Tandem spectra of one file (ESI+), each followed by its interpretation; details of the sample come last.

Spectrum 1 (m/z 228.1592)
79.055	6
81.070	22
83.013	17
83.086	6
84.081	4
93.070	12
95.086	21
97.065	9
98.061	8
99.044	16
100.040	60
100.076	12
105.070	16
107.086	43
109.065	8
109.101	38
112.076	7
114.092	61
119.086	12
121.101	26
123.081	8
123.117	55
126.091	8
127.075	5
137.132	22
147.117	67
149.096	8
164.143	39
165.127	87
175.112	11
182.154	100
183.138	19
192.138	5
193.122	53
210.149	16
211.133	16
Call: Ion formula C12H22NO3+; adduct and structure open. (p = 1.00). It comes off at 9.5 min.
Fragment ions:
m/z 79.055 C6H7+
m/z 81.070 C6H9+
m/z 83.013 C4H3O2+
m/z 83.086 C6H11+
m/z 84.081 C5H10N+
m/z 93.070 C7H9+
m/z 95.086 C7H11+
m/z 97.065 C6H9O+
m/z 98.061 C5H8NO+
m/z 99.044 C5H7O2+
m/z 100.040 C4H6NO2+
m/z 100.076 C5H10NO+
m/z 105.070 C8H9+
m/z 107.086 C8H11+
m/z 109.065 C7H9O+
m/z 109.101 C8H13+
m/z 112.076 C6H10NO+
m/z 114.092 C6H12NO+
m/z 119.086 C9H11+
m/z 121.101 C9H13+
m/z 123.081 C8H11O+
m/z 123.117 C9H15+
m/z 126.091 C7H12NO+
m/z 127.075 C7H11O2+
m/z 137.132 C10H17+
m/z 147.117 C11H15+
m/z 149.096 C10H13O+
m/z 164.143 C11H18N+
m/z 165.127 C11H17O+
m/z 175.112 C12H15O+
m/z 182.154 C11H20NO+
m/z 183.138 C11H19O2+
m/z 192.138 C12H18NO+
m/z 193.122 C12H17O2+
m/z 210.149 C12H20NO2+
m/z 211.133 C12H19O3+

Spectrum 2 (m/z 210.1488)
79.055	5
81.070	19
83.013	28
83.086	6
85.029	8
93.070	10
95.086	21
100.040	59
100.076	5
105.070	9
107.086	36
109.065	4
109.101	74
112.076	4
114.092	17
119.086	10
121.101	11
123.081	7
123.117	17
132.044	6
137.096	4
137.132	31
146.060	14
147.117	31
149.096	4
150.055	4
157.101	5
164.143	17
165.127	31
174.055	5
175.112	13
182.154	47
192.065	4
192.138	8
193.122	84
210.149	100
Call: Ion formula C12H20NO2+; adduct and structure open. (p = 0.93). It comes off at 9.5 min.
Fragment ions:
m/z 79.055 C6H7+
m/z 81.070 C6H9+
m/z 83.013 C4H3O2+
m/z 83.086 C6H11+
m/z 85.029 C4H5O2+
m/z 93.070 C7H9+
m/z 95.086 C7H11+
m/z 100.040 C4H6NO2+
m/z 100.076 C5H10NO+
m/z 105.070 C8H9+
m/z 107.086 C8H11+
m/z 109.065 C7H9O+
m/z 109.101 C8H13+
m/z 112.076 C6H10NO+
m/z 114.092 C6H12NO+
m/z 119.086 C9H11+
m/z 121.101 C9H13+
m/z 123.081 C8H11O+
m/z 123.117 C9H15+
m/z 137.096 C9H13O+
m/z 137.132 C10H17+
m/z 147.117 C11H15+
m/z 149.096 C10H13O+
m/z 157.101 C12H13+
m/z 164.143 C11H18N+
m/z 165.127 C11H17O+
m/z 175.112 C12H15O+
m/z 182.154 C11H20NO+
m/z 192.138 C12H18NO+
m/z 193.122 C12H17O2+
m/z 210.149 precursor

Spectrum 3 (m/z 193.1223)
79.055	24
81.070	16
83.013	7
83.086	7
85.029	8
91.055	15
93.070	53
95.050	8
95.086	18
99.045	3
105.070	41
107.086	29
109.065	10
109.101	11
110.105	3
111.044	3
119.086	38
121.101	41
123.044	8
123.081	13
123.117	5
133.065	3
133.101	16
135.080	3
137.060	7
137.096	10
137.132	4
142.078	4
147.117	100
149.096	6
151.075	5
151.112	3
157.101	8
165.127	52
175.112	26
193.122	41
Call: Ion formula C12H17O2+; adduct and structure open. (p = 1.00). It comes off at 9.5 min.
Fragment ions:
m/z 79.055 C6H7+
m/z 81.070 C6H9+
m/z 83.013 C4H3O2+
m/z 83.086 C6H11+
m/z 85.029 C4H5O2+
m/z 91.055 C7H7+
m/z 93.070 C7H9+
m/z 95.050 C6H7O+
m/z 95.086 C7H11+
m/z 105.070 C8H9+
m/z 107.086 C8H11+
m/z 109.065 C7H9O+
m/z 109.101 C8H13+
m/z 119.086 C9H11+
m/z 121.101 C9H13+
m/z 123.044 C7H7O2+
m/z 123.081 C8H11O+
m/z 123.117 C9H15+
m/z 133.101 C10H13+
m/z 137.060 C8H9O2+
m/z 137.096 C9H13O+
m/z 147.117 C11H15+
m/z 149.096 C10H13O+
m/z 151.075 C9H11O2+
m/z 157.101 C12H13+
m/z 165.127 C11H17O+
m/z 175.112 C12H15O+
m/z 193.122 precursor

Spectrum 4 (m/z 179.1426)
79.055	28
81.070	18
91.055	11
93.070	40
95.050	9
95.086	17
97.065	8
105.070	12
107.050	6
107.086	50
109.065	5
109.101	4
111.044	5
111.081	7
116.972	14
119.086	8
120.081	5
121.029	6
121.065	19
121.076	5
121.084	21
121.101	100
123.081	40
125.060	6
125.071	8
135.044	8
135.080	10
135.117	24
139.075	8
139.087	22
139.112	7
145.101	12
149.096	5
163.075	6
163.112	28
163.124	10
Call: Ion formula C12H19O+; adduct and structure open. (p = 1.00). It comes off at 9.5 min.
Fragment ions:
m/z 79.055 C6H7+
m/z 81.070 C6H9+
m/z 91.055 C7H7+
m/z 93.070 C7H9+
m/z 95.050 C6H7O+
m/z 95.086 C7H11+
m/z 97.065 C6H9O+
m/z 105.070 C8H9+
m/z 107.050 C7H7O+
m/z 107.086 C8H11+
m/z 109.065 C7H9O+
m/z 109.101 C8H13+
m/z 111.081 C7H11O+
m/z 119.086 C9H11+
m/z 121.065 C8H9O+
m/z 121.101 C9H13+
m/z 123.081 C8H11O+
m/z 135.080 C9H11O+
m/z 135.117 C10H15+
m/z 139.112 C9H15O+
m/z 145.101 C11H13+
m/z 149.096 C10H13O+
m/z 163.112 C11H15O+

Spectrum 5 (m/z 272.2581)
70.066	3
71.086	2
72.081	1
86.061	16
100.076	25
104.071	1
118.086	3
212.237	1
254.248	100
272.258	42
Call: C16H34NO2+; most likely C16H33NO2 as [M+H]+. No structure assigned. (p = 0.81). It comes off at 9.5 min.
Candidates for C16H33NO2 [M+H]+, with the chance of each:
CCCCCCCCCCCCN1CCOC(O)C1 (in silico) 0.11
not listed 0.89
Fragment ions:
m/z 86.061 C4H8NO+
m/z 100.076 C5H10NO+
m/z 254.248 C16H32NO+
m/z 272.258 precursor

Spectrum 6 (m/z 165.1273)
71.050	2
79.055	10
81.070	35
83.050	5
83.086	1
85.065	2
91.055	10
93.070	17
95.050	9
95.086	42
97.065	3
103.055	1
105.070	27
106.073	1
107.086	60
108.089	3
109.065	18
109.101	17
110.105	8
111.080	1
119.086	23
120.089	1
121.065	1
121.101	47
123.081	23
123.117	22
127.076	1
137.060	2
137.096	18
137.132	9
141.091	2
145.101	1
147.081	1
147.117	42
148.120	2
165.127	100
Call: Ion formula C11H17O+; adduct and structure open. Likely class: Organooxygen compounds. (p = 1.00). It comes off at 9.5 min.
Fragment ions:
m/z 79.055 C6H7+
m/z 81.070 C6H9+
m/z 83.050 C5H7O+
m/z 91.055 C7H7+
m/z 93.070 C7H9+
m/z 95.050 C6H7O+
m/z 95.086 C7H11+
m/z 97.065 C6H9O+
m/z 105.070 C8H9+
m/z 107.086 C8H11+
m/z 109.065 C7H9O+
m/z 109.101 C8H13+
m/z 119.086 C9H11+
m/z 121.101 C9H13+
m/z 123.081 C8H11O+
m/z 123.117 C9H15+
m/z 137.096 C9H13O+
m/z 137.132 C10H17+
m/z 147.117 C11H15+
m/z 165.127 precursor

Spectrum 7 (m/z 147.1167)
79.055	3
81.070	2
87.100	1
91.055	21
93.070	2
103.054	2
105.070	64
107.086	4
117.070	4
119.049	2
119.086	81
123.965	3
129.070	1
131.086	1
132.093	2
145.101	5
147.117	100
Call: Ion formula C11H15+; adduct and structure open. (p = 1.00). It comes off at 9.5 min.
Fragment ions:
m/z 79.055 C6H7+
m/z 91.055 C7H7+
m/z 105.070 C8H9+
m/z 107.086 C8H11+
m/z 117.070 C9H9+
m/z 119.086 C9H11+
m/z 147.117 precursor

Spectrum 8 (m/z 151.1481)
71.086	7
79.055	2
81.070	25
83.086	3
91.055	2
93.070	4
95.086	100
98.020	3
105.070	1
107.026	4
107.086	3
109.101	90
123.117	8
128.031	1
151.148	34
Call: Ion formula C11H19+; adduct and structure open. (p = 1.00). It comes off at 9.5 min.
Fragment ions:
m/z 71.086 C5H11+
m/z 81.070 C6H9+
m/z 95.086 C7H11+
m/z 109.101 C8H13+
m/z 123.117 C9H15+
m/z 151.148 precursor

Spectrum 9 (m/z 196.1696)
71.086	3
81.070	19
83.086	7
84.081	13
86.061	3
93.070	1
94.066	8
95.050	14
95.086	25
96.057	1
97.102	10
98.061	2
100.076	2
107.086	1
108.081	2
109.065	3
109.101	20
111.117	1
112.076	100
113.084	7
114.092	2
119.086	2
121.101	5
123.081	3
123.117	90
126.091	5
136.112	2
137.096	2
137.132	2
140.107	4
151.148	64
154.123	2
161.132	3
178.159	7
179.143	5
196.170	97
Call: Ion formula C12H22NO+; adduct and structure open. (p = 1.00). It comes off at 9.5 min.
Fragment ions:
m/z 81.070 C6H9+
m/z 83.086 C6H11+
m/z 84.081 C5H10N+
m/z 94.066 C6H8N+
m/z 95.050 C6H7O+
m/z 95.086 C7H11+
m/z 97.102 C7H13+
m/z 109.101 C8H13+
m/z 112.076 C6H10NO+
m/z 121.101 C9H13+
m/z 123.117 C9H15+
m/z 126.091 C7H12NO+
m/z 151.148 C11H19+
m/z 178.159 C12H20N+
m/z 179.143 C12H19O+
m/z 196.170 precursor

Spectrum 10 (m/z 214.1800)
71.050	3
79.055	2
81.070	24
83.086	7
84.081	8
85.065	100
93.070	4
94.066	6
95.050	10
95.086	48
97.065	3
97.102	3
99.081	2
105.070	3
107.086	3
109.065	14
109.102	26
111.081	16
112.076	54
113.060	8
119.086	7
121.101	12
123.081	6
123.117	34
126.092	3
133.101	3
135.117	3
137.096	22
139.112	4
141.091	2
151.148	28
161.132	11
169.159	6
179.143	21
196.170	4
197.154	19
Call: Ion formula C12H24NO2+; adduct and structure open. (p = 0.98). It comes off at 9.5 min.
Fragment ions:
m/z 81.070 C6H9+
m/z 83.086 C6H11+
m/z 84.081 C5H10N+
m/z 85.065 C5H9O+
m/z 94.066 C6H8N+
m/z 95.050 C6H7O+
m/z 95.086 C7H11+
m/z 109.065 C7H9O+
m/z 109.102 C8H13+
m/z 111.081 C7H11O+
m/z 112.076 C6H10NO+
m/z 113.060 C6H9O2+
m/z 119.086 C9H11+
m/z 121.101 C9H13+
m/z 123.117 C9H15+
m/z 137.096 C9H13O+
m/z 151.148 C11H19+
m/z 161.132 C12H17+
m/z 169.159 C11H21O+
m/z 179.143 C12H19O+
m/z 196.170 C12H22NO+
m/z 197.154 C12H21O2+

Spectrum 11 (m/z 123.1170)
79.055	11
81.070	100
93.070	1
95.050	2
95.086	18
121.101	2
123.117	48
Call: Ion formula C9H15+; adduct and structure open. (p = 1.00). It comes off at 9.5 min.
Fragment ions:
m/z 79.055 C6H7+
m/z 81.070 C6H9+
m/z 95.086 C7H11+
m/z 123.117 precursor

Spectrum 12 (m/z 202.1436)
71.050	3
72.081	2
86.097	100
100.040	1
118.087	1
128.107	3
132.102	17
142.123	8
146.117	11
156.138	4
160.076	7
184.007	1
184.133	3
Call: C10H20NO3+; most likely C10H19NO3 as [M+H]+. No structure assigned. Likely class: Carboxylic acids and derivatives. (p = 0.99). It comes off at 9.6 min.
Fragment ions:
m/z 86.097 C5H12N+
m/z 132.102 C6H14NO2+
m/z 142.123 C8H16NO+
m/z 146.117 C7H16NO2+
m/z 156.138 C9H18NO+

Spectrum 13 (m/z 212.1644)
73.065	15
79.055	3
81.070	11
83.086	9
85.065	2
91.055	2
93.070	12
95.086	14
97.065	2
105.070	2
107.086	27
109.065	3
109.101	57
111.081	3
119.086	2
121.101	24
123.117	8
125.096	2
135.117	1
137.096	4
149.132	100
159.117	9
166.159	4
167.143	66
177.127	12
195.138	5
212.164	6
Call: Ion formula C12H22NO2+; adduct and structure open. (p = 1.00). It comes off at 9.6 min.
Fragment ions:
m/z 73.065 C4H9O+
m/z 81.070 C6H9+
m/z 83.086 C6H11+
m/z 93.070 C7H9+
m/z 95.086 C7H11+
m/z 107.086 C8H11+
m/z 109.101 C8H13+
m/z 121.101 C9H13+
m/z 123.117 C9H15+
m/z 137.096 C9H13O+
m/z 149.132 C11H17+
m/z 159.117 C12H15+
m/z 166.159 C11H20N+
m/z 167.143 C11H19O+
m/z 177.127 C12H17O+
m/z 195.138 C12H19O2+
m/z 212.164 precursor

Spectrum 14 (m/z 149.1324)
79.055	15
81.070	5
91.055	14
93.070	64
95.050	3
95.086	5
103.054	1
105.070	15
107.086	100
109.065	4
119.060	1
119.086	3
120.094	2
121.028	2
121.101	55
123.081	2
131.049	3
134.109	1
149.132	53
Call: Ion formula C11H17+; adduct and structure open. (p = 1.00). It comes off at 9.6 min.
Fragment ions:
m/z 79.055 C6H7+
m/z 81.070 C6H9+
m/z 91.055 C7H7+
m/z 93.070 C7H9+
m/z 95.086 C7H11+
m/z 105.070 C8H9+
m/z 107.086 C8H11+
m/z 121.101 C9H13+
m/z 149.132 precursor

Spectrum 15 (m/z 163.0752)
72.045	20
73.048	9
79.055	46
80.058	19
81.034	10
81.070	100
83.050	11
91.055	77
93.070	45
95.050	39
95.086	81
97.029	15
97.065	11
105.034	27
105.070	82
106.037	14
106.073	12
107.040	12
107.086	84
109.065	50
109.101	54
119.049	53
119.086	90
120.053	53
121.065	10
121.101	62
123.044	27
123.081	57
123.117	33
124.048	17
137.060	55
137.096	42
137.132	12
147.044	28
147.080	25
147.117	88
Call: Ion formula C10H11O2+; adduct and structure open. (p = 1.00). It comes off at 9.6 min.
Fragment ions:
m/z 79.055 C6H7+
m/z 81.034 C5H5O+
m/z 81.070 C6H9+
m/z 83.050 C5H7O+
m/z 91.055 C7H7+
m/z 93.070 C7H9+
m/z 95.050 C6H7O+
m/z 97.029 C5H5O2+
m/z 97.065 C6H9O+
m/z 105.034 C7H5O+
m/z 105.070 C8H9+
m/z 107.086 C8H11+
m/z 109.065 C7H9O+
m/z 119.049 C8H7O+
m/z 119.086 C9H11+
m/z 121.065 C8H9O+
m/z 123.044 C7H7O2+
m/z 137.060 C8H9O2+
m/z 147.044 C9H7O2+

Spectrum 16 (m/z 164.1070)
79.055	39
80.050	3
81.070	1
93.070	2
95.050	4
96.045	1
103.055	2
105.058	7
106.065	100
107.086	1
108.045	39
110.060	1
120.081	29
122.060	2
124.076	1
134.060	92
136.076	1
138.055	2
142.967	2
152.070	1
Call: Ion formula C10H14NO+; adduct and structure open. (p = 1.00). It comes off at 9.6 min.
Fragment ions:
m/z 79.055 C6H7+
m/z 106.065 C7H8N+
m/z 108.045 C6H6NO+
m/z 120.081 C8H10N+
m/z 134.060 C8H8NO+

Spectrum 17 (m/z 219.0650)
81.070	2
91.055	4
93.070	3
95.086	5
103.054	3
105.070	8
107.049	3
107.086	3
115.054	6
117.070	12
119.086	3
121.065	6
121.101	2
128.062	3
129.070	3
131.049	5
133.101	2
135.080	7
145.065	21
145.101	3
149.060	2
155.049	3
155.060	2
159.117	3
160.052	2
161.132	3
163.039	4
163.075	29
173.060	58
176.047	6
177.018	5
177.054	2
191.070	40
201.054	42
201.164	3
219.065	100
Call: Ion formula C12H11O4+; adduct and structure open. (p = 1.00). It comes off at 9.7 min.
Fragment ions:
m/z 91.055 C7H7+
m/z 103.054 C8H7+
m/z 105.070 C8H9+
m/z 107.049 C7H7O+
m/z 115.054 C9H7+
m/z 117.070 C9H9+
m/z 119.086 C9H11+
m/z 121.065 C8H9O+
m/z 129.070 C10H9+
m/z 131.049 C9H7O+
m/z 135.080 C9H11O+
m/z 145.065 C10H9O+
m/z 155.049 C11H7O+
m/z 163.039 C9H7O3+
m/z 163.075 C10H11O2+
m/z 173.060 C11H9O2+
m/z 176.047 C10H8O3+•
m/z 177.018 C9H5O4+
m/z 191.070 C11H11O3+
m/z 201.054 C12H9O3+
m/z 219.065 precursor

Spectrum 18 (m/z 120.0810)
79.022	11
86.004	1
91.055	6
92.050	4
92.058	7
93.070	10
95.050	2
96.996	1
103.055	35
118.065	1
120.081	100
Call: Ion formula C8H10N+; adduct and structure open. Likely class: Organonitrogen compounds. (p = 1.00). It comes off at 9.7 min.
Fragment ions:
m/z 91.055 C7H7+
m/z 92.050 C6H6N+
m/z 93.070 C7H9+
m/z 103.055 C8H7+
m/z 120.081 precursor

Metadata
Study organism: Streptomyces
Acquired on: Q Exactive
Extract: methanol
Data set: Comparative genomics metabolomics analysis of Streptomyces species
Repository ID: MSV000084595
